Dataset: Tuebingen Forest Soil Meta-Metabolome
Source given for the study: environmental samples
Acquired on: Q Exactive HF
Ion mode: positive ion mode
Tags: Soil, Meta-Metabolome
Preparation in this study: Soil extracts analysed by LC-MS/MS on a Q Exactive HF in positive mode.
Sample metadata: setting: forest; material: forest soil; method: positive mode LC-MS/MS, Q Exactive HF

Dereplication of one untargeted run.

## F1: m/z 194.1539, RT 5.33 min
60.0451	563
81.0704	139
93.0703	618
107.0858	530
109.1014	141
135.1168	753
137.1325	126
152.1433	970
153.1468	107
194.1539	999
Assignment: The ion is C12H20NO+.
Annotated peaks: 194.1539: C12H20NO+ (precursor); 152.1433: C10H18N+ (loss of C2H2O); 137.1325: C10H17+ (loss of C2H3NO); 109.1014: C8H13+ (loss of C4H7NO); 107.0858: C8H11+ (loss of C4H9NO); 93.0703: C7H9+; 81.0704: C6H9+; 60.0451: C2H6NO+

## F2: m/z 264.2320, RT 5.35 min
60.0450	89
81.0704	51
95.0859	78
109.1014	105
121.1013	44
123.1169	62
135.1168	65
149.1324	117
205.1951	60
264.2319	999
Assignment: The ion is C17H30NO+. Class: Prenol lipids.
Annotated peaks: 264.2319: C17H30NO+ (precursor); 205.1951: C15H25+ (loss of C2H5NO); 109.1014: C8H13+; 95.0859: C7H11+; 81.0704: C6H9+; 60.0450: C2H6NO+
Candidates for C17H29NO [M+H]+, with the chance of each: 0.11 CC(=O)NC1(C)CCC(C(C)=CC=CC(C)C)CC1; 0.06 CC(=O)NC(C)(CCC=C(C)C)C1CC=C(C)CC1 (in silico); 0.04 CC(=O)NC12CCCC(C)(CCC3C1CC3(C)C)C2; 0.79 something else

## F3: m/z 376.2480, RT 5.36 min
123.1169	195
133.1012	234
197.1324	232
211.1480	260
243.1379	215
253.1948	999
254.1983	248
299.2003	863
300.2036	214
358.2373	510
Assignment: The ion is C22H34NO4+. Class: Prenol lipids.
Annotated peaks: 358.2373: C22H32NO3+ (loss of H2O); 299.2003: C20H27O2+ (loss of C2H7NO2); 253.1948: C19H25+; 243.1379: C16H19O2+; 211.1480: C16H19+; 197.1324: C15H17+

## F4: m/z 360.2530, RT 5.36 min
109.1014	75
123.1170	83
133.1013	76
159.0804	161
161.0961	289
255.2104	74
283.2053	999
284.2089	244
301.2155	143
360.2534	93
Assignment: Ion C22H34NO3+, likely [M+NH4]+ of C22H30O3; structure open.
Annotated peaks: 360.2534: C22H34NO3+ (precursor); 283.2053: C20H27O+ (loss of C2H7NO2); 255.2104: C19H27+; 161.0961: C11H13O+; 159.0804: C11H11O+; 109.1014: C8H13+

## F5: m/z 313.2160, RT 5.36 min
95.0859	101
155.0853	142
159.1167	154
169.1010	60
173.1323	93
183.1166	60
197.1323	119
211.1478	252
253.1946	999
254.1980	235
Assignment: The ion is C21H29O2+.
Annotated peaks: 253.1946: C19H25+ (loss of C2H4O2); 211.1478: C16H19+; 197.1323: C15H17+; 183.1166: C14H15+; 169.1010: C13H13+; 155.0853: C12H11+; 95.0859: C7H11+
Candidates, with the chance of each: 0.15 COC(=O)C1(C)CCCC2(C)c3ccc(C(C)C)cc3C(O)CC12 as [M+H-H2O]+; 0.04 COC1CC2C(C)(C(=O)O)CCCC2(C)c2ccc(C(C)C)cc21 as [M+H-H2O]+; 0.04 COC(=O)C12CCCC(C)(C)C1C=Cc1cc(C(C)C)ccc12 as [M+H]+; 0.77 something else

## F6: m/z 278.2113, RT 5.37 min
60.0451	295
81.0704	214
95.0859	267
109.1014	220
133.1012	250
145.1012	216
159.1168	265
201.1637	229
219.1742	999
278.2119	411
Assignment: The ion is C17H28NO2+.
Annotated peaks: 278.2119: C17H28NO2+ (precursor); 219.1742: C15H23O+ (loss of C2H5NO); 201.1637: C15H21+ (loss of C2H7NO2); 109.1014: C8H13+; 95.0859: C7H11+; 81.0704: C6H9+; 60.0451: C2H6NO+

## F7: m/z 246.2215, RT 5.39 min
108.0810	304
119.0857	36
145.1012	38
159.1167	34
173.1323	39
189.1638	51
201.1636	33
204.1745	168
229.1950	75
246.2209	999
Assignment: The ion is C17H28N+.
Annotated peaks: 246.2209: C17H28N+ (precursor); 229.1950: C17H25+ (loss of NH3); 204.1745: C14H22N+ (loss of C3H6); 201.1636: C15H21+ (loss of C2H7N); 189.1638: C14H21+ (loss of C3H7N); 119.0857: C9H11+; 108.0810: C7H10N+

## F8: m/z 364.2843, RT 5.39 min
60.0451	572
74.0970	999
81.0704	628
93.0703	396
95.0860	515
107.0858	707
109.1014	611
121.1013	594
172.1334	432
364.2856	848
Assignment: The ion is C22H38NO3+.
Annotated peaks: 364.2856: C22H38NO3+ (precursor); 172.1334: C9H18NO2+; 109.1014: C8H13+; 107.0858: C8H11+; 95.0860: C7H11+; 93.0703: C7H9+; 81.0704: C6H9+; 74.0970: C4H12N+; 60.0451: C2H6NO+

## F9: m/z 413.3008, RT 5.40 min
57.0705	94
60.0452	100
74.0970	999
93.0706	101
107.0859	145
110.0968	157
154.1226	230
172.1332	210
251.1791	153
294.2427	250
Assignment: The ion is C22H41N2O5+. Another ion of the same compound would help confirm this.
Annotated peaks: 294.2427: C18H32NO2+; 251.1791: C19H23+; 172.1332: C9H18NO2+; 154.1226: C9H16NO+; 110.0968: C7H12N+; 107.0859: C8H11+; 93.0706: C7H9+; 74.0970: C4H12N+; 60.0452: C2H6NO+; 57.0705: C4H9+

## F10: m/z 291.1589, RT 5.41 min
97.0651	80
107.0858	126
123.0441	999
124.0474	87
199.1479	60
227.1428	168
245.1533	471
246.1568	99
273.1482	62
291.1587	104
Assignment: Ion C17H23O4+, likely [M+H]+ of C17H22O4; structure open.
Annotated peaks: 291.1587: C17H23O4+ (precursor); 273.1482: C17H21O3+ (loss of H2O); 245.1533: C16H21O2+ (loss of CH2O2); 227.1428: C16H19O+ (loss of CH2O2 + H2O); 199.1479: C15H19+ (loss of C2H4O4); 123.0441: C7H7O2+; 107.0858: C8H11+; 97.0651: C6H9O+
Candidates for C17H22O4 [M+H]+, with the chance of each: 0.11 CC1(C(=O)O)CCCC2(C)C3CCC(=O)C=C3C(=O)CC12; 0.89 something else

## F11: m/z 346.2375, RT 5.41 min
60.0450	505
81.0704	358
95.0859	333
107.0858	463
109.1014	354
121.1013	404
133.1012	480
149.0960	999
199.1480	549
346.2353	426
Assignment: The ion is C21H32NO3+.
Annotated peaks: 346.2353: C21H32NO3+ (precursor); 199.1480: C15H19+; 149.0960: C10H13O+; 109.1014: C8H13+; 107.0858: C8H11+; 95.0859: C7H11+; 81.0704: C6H9+; 60.0450: C2H6NO+

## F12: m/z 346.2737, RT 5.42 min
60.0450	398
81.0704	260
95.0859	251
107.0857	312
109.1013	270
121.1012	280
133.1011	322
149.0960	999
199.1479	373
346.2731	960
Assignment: The ion is C22H36NO2+.
Annotated peaks: 346.2731: C22H36NO2+ (precursor); 199.1479: C15H19+; 149.0960: C10H13O+; 109.1013: C8H13+; 107.0857: C8H11+; 95.0859: C7H11+; 81.0704: C6H9+; 60.0450: C2H6NO+

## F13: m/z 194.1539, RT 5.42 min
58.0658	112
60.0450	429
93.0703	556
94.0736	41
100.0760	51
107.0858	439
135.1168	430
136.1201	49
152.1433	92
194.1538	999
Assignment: The ion is C12H20NO+.
Annotated peaks: 194.1538: C12H20NO+ (precursor); 152.1433: C10H18N+ (loss of C2H2O); 107.0858: C8H11+ (loss of C4H9NO); 100.0760: C5H10NO+ (loss of C7H10); 93.0703: C7H9+; 60.0450: C2H6NO+; 58.0658: C3H8N+

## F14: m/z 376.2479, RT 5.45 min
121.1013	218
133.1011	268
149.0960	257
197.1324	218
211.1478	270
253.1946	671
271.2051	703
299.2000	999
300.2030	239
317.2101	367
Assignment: The ion is C22H34NO4+. Class: Prenol lipids.
Annotated peaks: 299.2000: C20H27O2+ (loss of C2H7NO2); 271.2051: C19H27O+; 253.1946: C19H25+; 211.1478: C16H19+; 197.1324: C15H17+; 149.0960: C10H13O+

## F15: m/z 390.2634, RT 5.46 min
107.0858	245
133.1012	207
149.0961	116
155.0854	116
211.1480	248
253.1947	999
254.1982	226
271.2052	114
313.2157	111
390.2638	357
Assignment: The ion is C23H36NO4+.
Annotated peaks: 390.2638: C23H36NO4+ (precursor); 313.2157: C21H29O2+ (loss of C2H7NO2); 271.2052: C19H27O+; 253.1947: C19H25+; 211.1480: C16H19+; 155.0854: C12H11+; 149.0961: C10H13O+; 107.0858: C8H11+

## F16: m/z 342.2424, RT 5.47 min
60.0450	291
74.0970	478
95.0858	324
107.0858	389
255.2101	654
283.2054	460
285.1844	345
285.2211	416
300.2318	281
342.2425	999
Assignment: The ion is C22H32NO2+.
Annotated peaks: 342.2425: C22H32NO2+ (precursor); 300.2318: C20H30NO+ (loss of C2H2O); 285.2211: C20H29O+ (loss of C2H3NO); 285.1844: C19H25O2+ (loss of C3H7N); 283.2054: C20H27O+ (loss of C2H5NO); 255.2101: C19H27+ (loss of C3H5NO2); 107.0858: C8H11+; 95.0858: C7H11+; 74.0970: C4H12N+; 60.0450: C2H6NO+

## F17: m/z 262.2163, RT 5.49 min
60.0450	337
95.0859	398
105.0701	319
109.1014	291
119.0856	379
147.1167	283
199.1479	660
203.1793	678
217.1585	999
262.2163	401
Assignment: The ion is C17H28NO+.
Annotated peaks: 262.2163: C17H28NO+ (precursor); 217.1585: C15H21O+ (loss of C2H7N); 203.1793: C15H23+ (loss of C2H5NO); 199.1479: C15H19+ (loss of C2H9NO); 119.0856: C9H11+; 109.1014: C8H13+; 105.0701: C8H9+; 95.0859: C7H11+; 60.0450: C2H6NO+

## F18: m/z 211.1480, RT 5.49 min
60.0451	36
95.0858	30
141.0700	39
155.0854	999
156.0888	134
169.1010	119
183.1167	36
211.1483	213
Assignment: The ion is C16H19+.
Annotated peaks: 211.1483: C16H19+ (precursor); 169.1010: C13H13+ (loss of C3H6); 155.0854: C12H11+ (loss of C4H8)

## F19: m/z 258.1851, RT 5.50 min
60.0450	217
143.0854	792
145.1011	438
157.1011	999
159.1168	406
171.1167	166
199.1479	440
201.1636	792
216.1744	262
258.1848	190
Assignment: The ion is C17H24NO+.
Annotated peaks: 258.1848: C17H24NO+ (precursor); 216.1744: C15H22N+ (loss of C2H2O); 201.1636: C15H21+ (loss of C2H3NO); 199.1479: C15H19+ (loss of C2H5NO); 143.0854: C11H11+; 60.0450: C2H6NO+

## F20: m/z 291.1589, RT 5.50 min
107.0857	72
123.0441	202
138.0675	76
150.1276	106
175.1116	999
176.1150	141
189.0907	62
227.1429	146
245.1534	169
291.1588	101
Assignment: Ion C17H23O4+, likely [M+H]+ of C17H22O4; structure open.
Annotated peaks: 291.1588: C17H23O4+ (precursor); 245.1534: C16H21O2+ (loss of CH2O2); 227.1429: C16H19O+ (loss of CH2O2 + H2O); 189.0907: C12H13O2+; 175.1116: C12H15O+; 123.0441: C7H7O2+; 107.0857: C8H11+

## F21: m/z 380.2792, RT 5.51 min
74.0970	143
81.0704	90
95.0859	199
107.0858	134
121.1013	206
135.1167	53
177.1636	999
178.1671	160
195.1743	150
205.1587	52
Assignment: The ion is C22H38NO4+.
Annotated peaks: 205.1587: C14H21O+; 195.1743: C13H23O+; 177.1636: C13H21+; 107.0858: C8H11+; 95.0859: C7H11+; 81.0704: C6H9+

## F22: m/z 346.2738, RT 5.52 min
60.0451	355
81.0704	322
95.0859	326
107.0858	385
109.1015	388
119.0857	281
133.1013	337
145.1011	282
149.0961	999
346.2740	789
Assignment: The ion is C22H36NO2+.
Annotated peaks: 346.2740: C22H36NO2+ (precursor); 149.0961: C10H13O+; 119.0857: C9H11+; 109.1015: C8H13+; 107.0858: C8H11+; 95.0859: C7H11+; 81.0704: C6H9+; 60.0451: C2H6NO+

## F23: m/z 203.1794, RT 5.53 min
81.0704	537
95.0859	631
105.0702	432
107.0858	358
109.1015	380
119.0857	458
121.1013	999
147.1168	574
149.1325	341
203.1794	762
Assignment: The ion is C15H23+.
Annotated peaks: 203.1794: C15H23+ (precursor); 119.0857: C9H11+ (loss of C6H12); 109.1015: C8H13+ (loss of C7H10); 107.0858: C8H11+ (loss of C7H12); 105.0702: C8H9+ (loss of C7H14); 95.0859: C7H11+; 81.0704: C6H9+

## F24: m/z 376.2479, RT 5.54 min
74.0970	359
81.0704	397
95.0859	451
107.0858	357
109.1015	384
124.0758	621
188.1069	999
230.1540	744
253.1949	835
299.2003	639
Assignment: The ion is C22H34NO4+.
Annotated peaks: 299.2003: C20H27O2+ (loss of C2H7NO2); 253.1949: C19H25+; 230.1540: C15H20NO+; 188.1069: C12H14NO+; 109.1015: C8H13+; 107.0858: C8H11+; 95.0859: C7H11+; 81.0704: C6H9+

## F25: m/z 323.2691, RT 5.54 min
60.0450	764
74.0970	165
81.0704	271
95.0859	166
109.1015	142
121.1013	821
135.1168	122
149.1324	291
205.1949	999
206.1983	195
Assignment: The ion is C19H35N2O2+. Another ion of the same compound would help confirm this.
Annotated peaks: 205.1949: C15H25+; 109.1015: C8H13+; 95.0859: C7H11+; 81.0704: C6H9+; 74.0970: C4H12N+; 60.0450: C2H6NO+

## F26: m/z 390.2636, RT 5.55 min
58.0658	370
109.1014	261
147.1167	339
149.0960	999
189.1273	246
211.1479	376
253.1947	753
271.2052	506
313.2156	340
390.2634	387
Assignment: The ion is C23H36NO4+.
Annotated peaks: 390.2634: C23H36NO4+ (precursor); 313.2156: C21H29O2+ (loss of C2H7NO2); 271.2052: C19H27O+; 253.1947: C19H25+; 211.1479: C16H19+; 189.1273: C13H17O+; 149.0960: C10H13O+; 109.1014: C8H13+; 58.0658: C3H8N+

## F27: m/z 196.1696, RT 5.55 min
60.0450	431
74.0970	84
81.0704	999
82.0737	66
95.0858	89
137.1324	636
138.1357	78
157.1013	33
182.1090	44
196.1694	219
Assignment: Ion C12H22NO+, likely [M+H]+ of C12H21NO; structure open.
Annotated peaks: 196.1694: C12H22NO+ (precursor); 137.1324: C10H17+ (loss of C2H5NO); 95.0858: C7H11+; 81.0704: C6H9+; 74.0970: C4H12N+; 60.0450: C2H6NO+
Candidates for C12H21NO [M+H]+, with the chance of each: 0.33 N-(2,3,3-trimethyl-2-bicyclo[2.2.1]heptanyl)acetamide, CC(=O)NC1(C)C2CCC(C2)C1(C)C; 0.07 N-[2-(4-methylcyclohex-3-en-1-yl)propan-2-yl]acetamide, CC(=O)NC(C)(C)C1CC=C(C)CC1; 0.05 N-(1,3,3-trimethyl-2-bicyclo[2.2.1]heptanyl)acetamide, CC(=O)NC1C2(C)CCC(C2)C1(C)C; 0.05 N-(1,7,7-trimethyl-2-bicyclo[2.2.1]heptanyl)acetamide, CC(=O)NC1CC2CCC1(C)C2(C)C; 0.04 CC(=O)NC12CCC(C1)C(C)(C)C2C; 0.46 something else

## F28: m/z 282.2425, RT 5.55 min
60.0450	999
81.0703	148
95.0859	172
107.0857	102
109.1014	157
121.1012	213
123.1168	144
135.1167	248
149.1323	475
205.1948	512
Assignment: The ion is C17H32NO2+.
Annotated peaks: 205.1948: C15H25+ (loss of C2H7NO2); 109.1014: C8H13+; 107.0857: C8H11+; 95.0859: C7H11+; 81.0703: C6H9+

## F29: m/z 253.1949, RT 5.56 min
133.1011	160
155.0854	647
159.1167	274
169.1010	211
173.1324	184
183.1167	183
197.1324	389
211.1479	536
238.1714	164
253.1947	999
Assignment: The ion is C19H25+.
Annotated peaks: 253.1947: C19H25+ (precursor); 238.1714: C18H22+•; 211.1479: C16H19+ (loss of C3H6); 197.1324: C15H17+ (loss of C4H8); 183.1167: C14H15+ (loss of C5H10); 169.1010: C13H13+ (loss of C6H12); 155.0854: C12H11+ (loss of C7H14)

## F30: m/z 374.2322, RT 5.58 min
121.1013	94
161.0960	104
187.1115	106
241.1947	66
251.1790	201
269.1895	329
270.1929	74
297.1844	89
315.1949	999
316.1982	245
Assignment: Tentative composition C22H32NO4+.
Annotated peaks: 315.1949: C20H27O3+ (loss of C2H5NO); 297.1844: C20H25O2+ (loss of C2H7NO2); 269.1895: C19H25O+; 251.1790: C19H23+; 241.1947: C18H25+; 187.1115: C13H15O+; 161.0960: C11H13O+

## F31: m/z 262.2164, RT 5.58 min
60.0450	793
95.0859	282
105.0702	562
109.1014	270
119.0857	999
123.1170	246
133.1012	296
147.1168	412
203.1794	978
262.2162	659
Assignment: The ion is C17H28NO+.
Annotated peaks: 262.2162: C17H28NO+ (precursor); 203.1794: C15H23+ (loss of C2H5NO); 119.0857: C9H11+; 109.1014: C8H13+; 105.0702: C8H9+; 95.0859: C7H11+; 60.0450: C2H6NO+

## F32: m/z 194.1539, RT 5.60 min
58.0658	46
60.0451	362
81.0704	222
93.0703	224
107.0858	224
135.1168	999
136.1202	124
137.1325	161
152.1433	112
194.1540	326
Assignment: The ion is C12H20NO+.
Annotated peaks: 194.1540: C12H20NO+ (precursor); 152.1433: C10H18N+ (loss of C2H2O); 137.1325: C10H17+ (loss of C2H3NO); 107.0858: C8H11+ (loss of C4H9NO); 93.0703: C7H9+; 81.0704: C6H9+; 60.0451: C2H6NO+; 58.0658: C3H8N+

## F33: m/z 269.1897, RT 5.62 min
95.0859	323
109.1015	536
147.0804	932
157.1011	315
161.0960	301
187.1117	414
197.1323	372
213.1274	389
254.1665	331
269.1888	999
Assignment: The ion is C19H25O+.
Annotated peaks: 269.1888: C19H25O+ (precursor); 254.1665: C18H22O+•; 213.1274: C15H17O+ (loss of C4H8); 197.1323: C15H17+ (loss of C4H8O); 187.1117: C13H15O+ (loss of C6H10); 161.0960: C11H13O+; 147.0804: C10H11O+; 109.1015: C8H13+; 95.0859: C7H11+

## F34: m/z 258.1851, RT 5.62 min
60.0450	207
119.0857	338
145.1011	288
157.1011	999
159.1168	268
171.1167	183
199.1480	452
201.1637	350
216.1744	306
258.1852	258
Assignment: The ion is C17H24NO+.
Annotated peaks: 258.1852: C17H24NO+ (precursor); 216.1744: C15H22N+ (loss of C2H2O); 201.1637: C15H21+ (loss of C2H3NO); 199.1480: C15H19+ (loss of C2H5NO); 119.0857: C9H11+; 60.0450: C2H6NO+

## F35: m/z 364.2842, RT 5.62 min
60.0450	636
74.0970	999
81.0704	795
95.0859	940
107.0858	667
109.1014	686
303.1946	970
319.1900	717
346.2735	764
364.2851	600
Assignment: The ion is C22H38NO3+.
Annotated peaks: 364.2851: C22H38NO3+ (precursor); 346.2735: C22H36NO2+ (loss of H2O); 109.1014: C8H13+; 107.0858: C8H11+; 95.0859: C7H11+; 81.0704: C6H9+; 74.0970: C4H12N+; 60.0450: C2H6NO+

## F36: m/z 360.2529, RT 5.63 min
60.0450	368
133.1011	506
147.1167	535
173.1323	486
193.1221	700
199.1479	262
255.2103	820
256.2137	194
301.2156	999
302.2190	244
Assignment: The ion is C22H34NO3+. Class: Prenol lipids.
Annotated peaks: 301.2156: C20H29O2+ (loss of C2H5NO); 255.2103: C19H27+; 199.1479: C15H19+; 193.1221: C12H17O2+; 60.0450: C2H6NO+

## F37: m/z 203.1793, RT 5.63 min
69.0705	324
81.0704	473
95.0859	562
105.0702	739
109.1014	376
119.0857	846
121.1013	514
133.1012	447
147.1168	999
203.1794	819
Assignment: The ion is C15H23+.
Annotated peaks: 203.1794: C15H23+ (precursor); 119.0857: C9H11+ (loss of C6H12); 109.1014: C8H13+ (loss of C7H10); 105.0702: C8H9+ (loss of C7H14); 95.0859: C7H11+; 81.0704: C6H9+; 69.0705: C5H9+

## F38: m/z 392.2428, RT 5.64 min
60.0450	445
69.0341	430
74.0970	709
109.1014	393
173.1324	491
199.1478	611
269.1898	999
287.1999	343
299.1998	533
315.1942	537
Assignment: The ion is C22H34NO5+.
Annotated peaks: 287.1999: C19H27O2+; 269.1898: C19H25O+; 199.1478: C15H19+; 109.1014: C8H13+; 74.0970: C4H12N+; 69.0341: C4H5O+; 60.0450: C2H6NO+
